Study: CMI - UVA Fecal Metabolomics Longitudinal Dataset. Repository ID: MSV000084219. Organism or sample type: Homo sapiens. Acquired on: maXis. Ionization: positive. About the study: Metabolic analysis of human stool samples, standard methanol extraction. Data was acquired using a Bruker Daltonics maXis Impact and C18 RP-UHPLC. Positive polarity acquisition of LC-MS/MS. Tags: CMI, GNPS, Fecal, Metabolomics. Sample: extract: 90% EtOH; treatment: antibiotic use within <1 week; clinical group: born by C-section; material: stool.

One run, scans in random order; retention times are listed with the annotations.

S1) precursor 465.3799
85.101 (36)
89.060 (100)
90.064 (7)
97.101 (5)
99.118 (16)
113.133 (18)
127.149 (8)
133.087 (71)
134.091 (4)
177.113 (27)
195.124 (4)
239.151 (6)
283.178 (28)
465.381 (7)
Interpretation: Ion C25H53O7+, likely [M+H]+ of C25H52O7; structure open. It comes off at 6.0 min.
Candidates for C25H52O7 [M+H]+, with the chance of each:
- CCCCCCCCCCCCCOCCOCCOCCOCCOCCOCCO (0.30)
- CC(C)CCCCCCCCCCOCCOCCOCCOCCOCCOCCO (0.05)
- other (0.65)
Assigned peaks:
- 85.101 C6H13+
- 97.101 C7H13+
- 99.118 C7H15+
- 113.133 C8H17+
- 127.149 C9H19+
- 195.124 C8H19O5+
- 239.151 C10H23O6+
- 465.381 precursor

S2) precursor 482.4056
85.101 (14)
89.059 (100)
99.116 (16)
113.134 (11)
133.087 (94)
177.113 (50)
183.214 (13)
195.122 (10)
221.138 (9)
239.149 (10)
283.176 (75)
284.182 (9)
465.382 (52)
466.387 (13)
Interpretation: Ion C25H56NO7+, likely [M+NH4]+ of C25H52O7; structure open. Class: Organooxygen compounds. It comes off at 6.2 min.
Candidates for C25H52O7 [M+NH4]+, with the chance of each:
- CCCCCCCCCCCCCOCCOCCOCCOCCOCCOCCO (0.30)
- CC(C)CCCCCCCCCCOCCOCCOCCOCCOCCOCCO (0.09)
- other (0.61)
Assigned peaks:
- 85.101 C6H13+
- 113.134 C8H17+
- 239.149 C10H23O6+
- 283.176 C12H27O7+ (loss of C13H29N)
- 465.382 C25H53O7+ (loss of NH3)

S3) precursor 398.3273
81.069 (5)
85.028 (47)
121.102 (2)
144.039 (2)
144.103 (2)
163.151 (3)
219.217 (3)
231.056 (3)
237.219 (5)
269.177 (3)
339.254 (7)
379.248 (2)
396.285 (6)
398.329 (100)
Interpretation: CAR 16:1, C23H43NO4, [M+H]+; acylcarnitine by its class-specific fragments. It comes off at 5.0 min.
Assigned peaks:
- 85.028 C4H5O2+
- 121.102 C9H13+
- 144.103 C7H14NO2+
- 269.177 C15H25O4+ (loss of C8H19N)
- 339.254 C20H35O4+ (loss of C3H9N)
- 398.329 precursor

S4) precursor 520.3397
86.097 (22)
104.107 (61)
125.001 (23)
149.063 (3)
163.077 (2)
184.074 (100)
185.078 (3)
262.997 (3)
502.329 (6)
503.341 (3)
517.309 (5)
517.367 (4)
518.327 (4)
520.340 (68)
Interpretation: [M+H]+ of LPC 18:2, C26H50NO7P (rule-based lipid annotation). It comes off at 4.9 min.
Assigned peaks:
- 86.097 C5H12N+
- 104.107 C5H14NO+
- 125.001 C2H6O4P+
- 184.074 C5H15NO4P+
- 502.329 C26H49NO6P+ (loss of H2O)
- 520.340 precursor

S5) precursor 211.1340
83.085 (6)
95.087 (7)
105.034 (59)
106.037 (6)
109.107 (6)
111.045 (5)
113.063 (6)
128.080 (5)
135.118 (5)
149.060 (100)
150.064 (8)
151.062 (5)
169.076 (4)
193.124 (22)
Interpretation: Ion C12H19O3+, likely [M+H]+ of C12H18O3; structure open. It comes off at 3.7 min.
Assigned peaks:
- 83.085 C6H11+ (loss of C6H8O3)
- 95.087 C7H11+ (loss of C5H8O3)
- 105.034 C7H5O+ (loss of C5H14O2)
- 111.045 C6H7O2+ (loss of C6H12O)
- 135.118 C10H15+ (loss of C2H4O3)
- 149.060 C9H9O2+ (loss of C3H10O)
- 193.124 C12H17O2+ (loss of H2O)

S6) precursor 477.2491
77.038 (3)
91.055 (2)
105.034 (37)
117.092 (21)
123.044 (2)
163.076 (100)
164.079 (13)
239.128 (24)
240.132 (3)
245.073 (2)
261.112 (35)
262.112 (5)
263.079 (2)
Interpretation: The ion is C26H37O8+. It comes off at 3.6 min.
Candidates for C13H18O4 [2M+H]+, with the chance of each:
- 1-(2-hydroxypropoxy)propan-2-yl benzoate, CC(O)COCC(C)OC(=O)c1ccccc1 (0.30)
- 3-(3-hydroxypropoxy)propyl benzoate, O=C(OCCCOCCCO)c1ccccc1 (0.12)
- 1-(1-hydroxypropan-2-yloxy)propan-2-yl benzoate, CC(CO)OCC(C)OC(=O)c1ccccc1 (0.08)
- 2-(2-hydroxypropoxy)propyl benzoate, CC(O)COC(C)COC(=O)c1ccccc1 (0.07)
- other (0.43)
Assigned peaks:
- 105.034 C7H5O+
- 117.092 C6H13O2+
- 163.076 C10H11O2+
- 239.128 C13H19O4+
- 261.112 C15H17O4+

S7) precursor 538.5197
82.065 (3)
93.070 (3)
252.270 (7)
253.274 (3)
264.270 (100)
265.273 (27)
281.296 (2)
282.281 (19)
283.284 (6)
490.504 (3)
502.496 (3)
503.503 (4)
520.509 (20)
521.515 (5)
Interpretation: ceramide; Cer 18:1;O2/16:0; C34H67NO3; [M+H]+. It comes off at 9.8 min.
Assigned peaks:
- 252.270 C17H34N+
- 264.270 C18H34N+
- 282.281 C18H36NO+
- 520.509 C34H66NO2+ (loss of H2O)

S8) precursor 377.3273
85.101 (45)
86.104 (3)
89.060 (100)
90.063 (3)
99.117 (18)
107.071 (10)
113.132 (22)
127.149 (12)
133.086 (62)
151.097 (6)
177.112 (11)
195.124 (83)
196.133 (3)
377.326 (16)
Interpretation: Ion C21H45O5+, likely [M+H]+ of C21H44O5; structure open. It comes off at 6.0 min.
Candidates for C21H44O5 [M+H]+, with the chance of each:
- 2-[2-[2-(2-tridecoxyethoxy)ethoxy]ethoxy]ethanol, CCCCCCCCCCCCCOCCOCCOCCOCCO (0.43)
- 2-[2-[2-[2-(11-methyldodecoxy)ethoxy]ethoxy]ethoxy]ethanol, CC(C)CCCCCCCCCCOCCOCCOCCOCCO (0.05)
- other (0.52)
Assigned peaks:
- 85.101 C6H13+
- 99.117 C7H15+
- 107.071 C4H11O3+
- 113.132 C8H17+
- 127.149 C9H19+
- 151.097 C6H15O4+
- 195.124 C8H19O5+ (loss of C13H26)
- 377.326 precursor

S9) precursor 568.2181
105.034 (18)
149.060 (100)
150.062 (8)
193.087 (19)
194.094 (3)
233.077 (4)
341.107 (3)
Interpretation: Ion C30H34NO10+, likely [M+NH4]+ of C30H30O10; structure open. It comes off at 5.3 min.
Candidates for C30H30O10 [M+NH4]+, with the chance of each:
- O=C(OCCOCCOC(=O)c1ccccc1C(=O)OCCOCCOC(=O)c1ccccc1)c1ccccc1 (in silico) (0.19)
- other (0.81)
Assigned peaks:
- 105.034 C7H5O+
- 149.060 C9H9O2+
- 193.087 C11H13O3+

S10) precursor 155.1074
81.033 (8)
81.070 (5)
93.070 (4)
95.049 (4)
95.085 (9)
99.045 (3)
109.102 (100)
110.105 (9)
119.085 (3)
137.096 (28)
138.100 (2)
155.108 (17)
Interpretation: The ion is C9H15O2+. It comes off at 3.8 min.
Assigned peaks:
- 81.033 C5H5O+ (loss of C4H10O)
- 81.070 C6H9+ (loss of C3H6O2)
- 95.049 C6H7O+ (loss of C3H8O)
- 95.085 C7H11+ (loss of C2H4O2)
- 109.102 C8H13+ (loss of CH2O2)
- 137.096 C9H13O+ (loss of H2O)
- 155.108 precursor

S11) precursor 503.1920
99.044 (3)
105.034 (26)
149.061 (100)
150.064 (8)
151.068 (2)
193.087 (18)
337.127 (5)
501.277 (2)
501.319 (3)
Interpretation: Ion C26H31O10+, likely [M+H]+ of C26H30O10; structure open. It comes off at 4.8 min.
Candidates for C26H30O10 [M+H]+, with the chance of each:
- O=C(CCC(=O)OCCOCCOC(=O)c1ccccc1)OCCOCCOC(=O)c1ccccc1 (in silico) (0.22)
- other (0.78)
Assigned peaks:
- 105.034 C7H5O+
- 149.061 C9H9O2+
- 193.087 C11H13O3+

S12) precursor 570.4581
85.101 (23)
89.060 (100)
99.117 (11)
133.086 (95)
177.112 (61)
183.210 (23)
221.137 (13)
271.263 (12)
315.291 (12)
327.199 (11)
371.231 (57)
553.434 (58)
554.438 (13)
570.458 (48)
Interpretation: Ion C29H64NO9+, likely [M+NH4]+ of C29H60O9; structure open. It comes off at 6.1 min.
Candidates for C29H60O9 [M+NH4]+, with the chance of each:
- CCCCCCCCCCCCCOCCOCCOCCOCCOCCOCCOCCOCCO (0.33)
- CC(C)CCCCCCCCCCOCCOCCOCCOCCOCCOCCOCCOCCO (0.07)
- other (0.60)
Assigned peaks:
- 85.101 C6H13+
- 89.060 C4H9O2+
- 99.117 C7H15+
- 133.086 C6H13O3+
- 177.112 C8H17O4+
- 183.210 C13H27+
- 271.263 C17H35O2+
- 371.231 C16H35O9+ (loss of C13H29N)
- 553.434 C29H61O9+ (loss of NH3)
- 570.458 precursor

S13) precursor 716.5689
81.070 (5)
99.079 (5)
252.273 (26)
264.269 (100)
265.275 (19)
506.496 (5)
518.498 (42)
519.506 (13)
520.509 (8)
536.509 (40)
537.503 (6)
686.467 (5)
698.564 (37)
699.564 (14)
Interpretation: Ion C40H78NO9+, likely [M+H]+ of C40H77NO9; structure open. It comes off at 8.6 min.
Assigned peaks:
- 81.070 C6H9+
- 264.269 C18H34N+
- 506.496 C33H64NO2+
- 518.498 C34H64NO2+ (loss of C6H14O7)
- 520.509 C34H66NO2+ (loss of C6H12O7)
- 536.509 C34H66NO3+ (loss of C6H12O6)
- 537.503 C38H65O+ (loss of C2H13NO8)
- 698.564 C40H76NO8+ (loss of H2O)

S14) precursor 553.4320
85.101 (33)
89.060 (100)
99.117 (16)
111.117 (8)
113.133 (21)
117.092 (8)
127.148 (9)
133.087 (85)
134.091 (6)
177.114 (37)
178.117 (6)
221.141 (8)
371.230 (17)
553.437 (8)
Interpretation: Ion C29H61O9+, likely [M+H]+ of C29H60O9; structure open. Class: Organooxygen compounds. It comes off at 6.0 min.
Candidates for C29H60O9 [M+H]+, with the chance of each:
- CCCCCCCCCCCCCOCCOCCOCCOCCOCCOCCOCCOCCO (0.36)
- CC(C)CCCCCCCCCCOCCOCCOCCOCCOCCOCCOCCOCCO (0.05)
- other (0.59)
Assigned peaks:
- 85.101 C6H13+
- 89.060 C4H9O2+
- 99.117 C7H15+
- 111.117 C8H15+
- 113.133 C8H17+
- 117.092 C6H13O2+
- 127.148 C9H19+
- 133.087 C6H13O3+
- 371.230 C16H35O9+ (loss of C13H26)
- 553.437 precursor

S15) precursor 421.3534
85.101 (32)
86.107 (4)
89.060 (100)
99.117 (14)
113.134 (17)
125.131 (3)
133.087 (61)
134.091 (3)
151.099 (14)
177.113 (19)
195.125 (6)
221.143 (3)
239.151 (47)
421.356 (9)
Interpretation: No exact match. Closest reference: Laureth-5, CCCCCCCCCCCCOCCOCCOCCOCCOCCO ([M+H]+ 407.3367), shifted by +14.0157 (+CH2). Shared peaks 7, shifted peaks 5. So [M+H]+ of C23H48O6. Reads as one more CH2 (methylated form or homolog). The link is tentative. It comes off at 6.0 min.
Assigned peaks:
- 85.101 C6H13+
- 99.117 C7H15+
- 113.134 C8H17+
- 195.125 C8H19O5+
- 239.151 C10H23O6+ (loss of C13H26)
- 421.356 precursor

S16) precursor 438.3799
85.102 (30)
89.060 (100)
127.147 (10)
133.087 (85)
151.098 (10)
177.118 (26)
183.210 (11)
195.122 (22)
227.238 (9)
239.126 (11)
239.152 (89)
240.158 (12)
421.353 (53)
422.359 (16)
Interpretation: Ion C23H52NO6+, likely [M+NH4]+ of C23H48O6; structure open. It comes off at 6.3 min.
Candidates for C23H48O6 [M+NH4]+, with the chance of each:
- 2-[2-[2-[2-(2-tridecoxyethoxy)ethoxy]ethoxy]ethoxy]ethanol, CCCCCCCCCCCCCOCCOCCOCCOCCOCCO (0.30)
- other (0.70)
Assigned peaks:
- 85.102 C6H13+
- 227.238 C15H31O+
- 421.353 C23H49O6+ (loss of NH3)

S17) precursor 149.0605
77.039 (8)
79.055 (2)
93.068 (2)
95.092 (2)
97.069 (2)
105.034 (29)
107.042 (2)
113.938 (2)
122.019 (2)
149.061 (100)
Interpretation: Ion C9H9O2+, likely [M+H]+ of C9H8O2; structure open. It comes off at 4.2 min.
Candidates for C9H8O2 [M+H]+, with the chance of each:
- Cinnamic acid, O=C(O)C=Cc1ccccc1 (0.17)
- Vinyl benzoate, C=COC(=O)c1ccccc1 (0.07)
- other (0.76)
Assigned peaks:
- 77.039 C6H5+ (loss of C3H4O2)
- 79.055 C6H7+ (loss of C3H2O2)
- 105.034 C7H5O+ (loss of C2H4O)
- 149.061 precursor

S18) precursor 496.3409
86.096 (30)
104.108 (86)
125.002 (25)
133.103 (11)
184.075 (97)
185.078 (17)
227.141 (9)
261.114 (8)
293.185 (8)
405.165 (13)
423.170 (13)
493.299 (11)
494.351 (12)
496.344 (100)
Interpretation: LPC 16:0, C24H50NO7P, [M+H]+; lysophosphatidylcholine by its class-specific fragments. It comes off at 5.2 min.
Assigned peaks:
- 86.096 C5H12N+
- 104.108 C5H14NO+
- 184.075 C5H15NO4P+
- 227.141 C9H24O4P+
- 496.344 precursor

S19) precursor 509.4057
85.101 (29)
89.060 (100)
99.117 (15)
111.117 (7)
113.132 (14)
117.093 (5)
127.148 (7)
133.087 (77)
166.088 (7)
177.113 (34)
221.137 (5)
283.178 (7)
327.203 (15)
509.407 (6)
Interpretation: Ion C27H57O8+, likely [M+H]+ of C27H56O8; structure open. It comes off at 6.0 min.
Candidates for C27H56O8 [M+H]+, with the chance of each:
- CCCCCCCCCCCCCOCCOCCOCCOCCOCCOCCOCCO (0.13)
- CC(C)CCCCCCCCCCOCCOCCOCCOCCOCCOCCOCCO (0.09)
- other (0.78)
Assigned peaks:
- 85.101 C6H13+
- 99.117 C7H15+
- 111.117 C8H15+
- 113.132 C8H17+
- 127.148 C9H19+
- 327.203 C14H31O8+ (loss of C13H26)
- 509.407 precursor

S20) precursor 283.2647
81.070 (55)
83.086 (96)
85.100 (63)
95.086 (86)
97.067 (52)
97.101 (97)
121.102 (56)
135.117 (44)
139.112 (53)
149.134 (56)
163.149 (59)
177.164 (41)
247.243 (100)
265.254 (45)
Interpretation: The ion is C18H35O2+. It comes off at 5.8 min.
Assigned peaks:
- 81.070 C6H9+
- 83.086 C6H11+
- 95.086 C7H11+ (loss of C11H24O2)
- 97.101 C7H13+ (loss of C11H22O2)
- 121.102 C9H13+ (loss of C9H22O2)
- 135.117 C10H15+ (loss of C8H20O2)
- 139.112 C9H15O+ (loss of C9H20O)
- 247.243 C18H31+ (loss of 2 H2O)
- 265.254 C18H33O+ (loss of H2O)

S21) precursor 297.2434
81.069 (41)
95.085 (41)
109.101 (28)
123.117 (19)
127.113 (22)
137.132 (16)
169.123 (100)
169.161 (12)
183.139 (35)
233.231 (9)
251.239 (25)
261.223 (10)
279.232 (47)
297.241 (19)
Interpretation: The ion is C18H33O3+. It comes off at 5.7 min.
Assigned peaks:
- 81.069 C6H9+
- 95.085 C7H11+
- 109.101 C8H13+ (loss of C10H20O3)
- 123.117 C9H15+ (loss of C9H18O3)
- 127.113 C8H15O+ (loss of C10H18O2)
- 169.123 C10H17O2+ (loss of C8H16O)
- 183.139 C11H19O2+ (loss of C7H14O)
- 251.239 C17H31O+ (loss of CH2O2)
- 261.223 C18H29O+ (loss of 2 H2O)
- 279.232 C18H31O2+ (loss of H2O)
- 297.241 precursor

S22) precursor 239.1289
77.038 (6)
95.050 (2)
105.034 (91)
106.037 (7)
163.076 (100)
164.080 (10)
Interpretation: Ion C13H19O4+, likely [M+H]+ of C13H18O4; structure open. It comes off at 3.5 min.
Candidates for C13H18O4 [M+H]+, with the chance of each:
- 1-(2-hydroxypropoxy)propan-2-yl benzoate, CC(O)COCC(C)OC(=O)c1ccccc1 (0.30)
- 3-(3-hydroxypropoxy)propyl benzoate, O=C(OCCCOCCCO)c1ccccc1 (0.12)
- 2-(2-hydroxypropoxy)propyl benzoate, CC(O)COC(C)COC(=O)c1ccccc1 (0.06)
- 1-(1-hydroxypropan-2-yloxy)propan-2-yl benzoate, CC(CO)OCC(C)OC(=O)c1ccccc1 (0.06)
- 2-(1-hydroxypropan-2-yloxy)propyl benzoate, CC(CO)OC(C)COC(=O)c1ccccc1 (0.03)
- other (0.43)
Assigned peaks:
- 77.038 C6H5+ (loss of C7H14O4)
- 105.034 C7H5O+ (loss of C6H14O3)
- 163.076 C10H11O2+ (loss of C3H8O2)

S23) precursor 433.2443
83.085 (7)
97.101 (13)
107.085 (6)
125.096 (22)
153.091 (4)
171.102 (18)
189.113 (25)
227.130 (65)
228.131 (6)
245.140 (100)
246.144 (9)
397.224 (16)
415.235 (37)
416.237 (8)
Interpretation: Tentative composition C21H37O9+. It comes off at 3.6 min.
Assigned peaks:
- 83.085 C6H11+
- 97.101 C7H13+
- 125.096 C8H13O+
- 153.091 C9H13O2+
- 171.102 C9H15O3+
- 189.113 C9H17O4+
- 227.130 C12H19O4+
- 245.140 C12H21O5+ (loss of C9H16O4)
- 397.224 C21H33O7+ (loss of 2 H2O)
- 415.235 C21H35O8+ (loss of H2O)

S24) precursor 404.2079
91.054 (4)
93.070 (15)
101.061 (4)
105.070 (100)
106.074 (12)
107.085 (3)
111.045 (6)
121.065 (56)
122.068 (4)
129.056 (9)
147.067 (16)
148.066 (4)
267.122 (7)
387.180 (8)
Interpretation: Ion C22H30NO6+, likely [M+NH4]+ of C22H26O6; structure open. It comes off at 4.0 min.
Candidates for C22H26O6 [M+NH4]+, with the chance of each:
- Cc1ccc(C2OC3COC(c4ccc(C)cc4)OC3C(C(O)CO)O2)cc1 (0.47)
- Cc1ccc(C2OCC(C(O)C(O)C3COC(c4ccc(C)cc4)O3)O2)cc1 (0.09)
- Cc1ccccc1C1OC2COC(c3ccccc3C)OC2C(C(O)CO)O1 (0.04)
- Cc1ccc(C2OCC(C3OC(c4ccc(C)cc4)OC3C(O)CO)O2)cc1 (0.03)
- other (0.37)
Assigned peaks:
- 93.070 C7H9+
- 105.070 C8H9+
- 111.045 C6H7O2+
- 121.065 C8H9O+
- 129.056 C6H9O3+
- 147.067 C6H11O4+
- 267.122 C14H19O5+ (loss of C8H11NO)
- 387.180 C22H27O6+ (loss of NH3)

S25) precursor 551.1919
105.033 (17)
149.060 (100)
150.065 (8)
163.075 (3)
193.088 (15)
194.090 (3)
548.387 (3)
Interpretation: The ion is C30H31O10+. Class: Benzene and substituted derivatives. It comes off at 5.4 min.
Assigned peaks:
- 105.033 C7H5O+
- 149.060 C9H9O2+
- 193.088 C11H13O3+
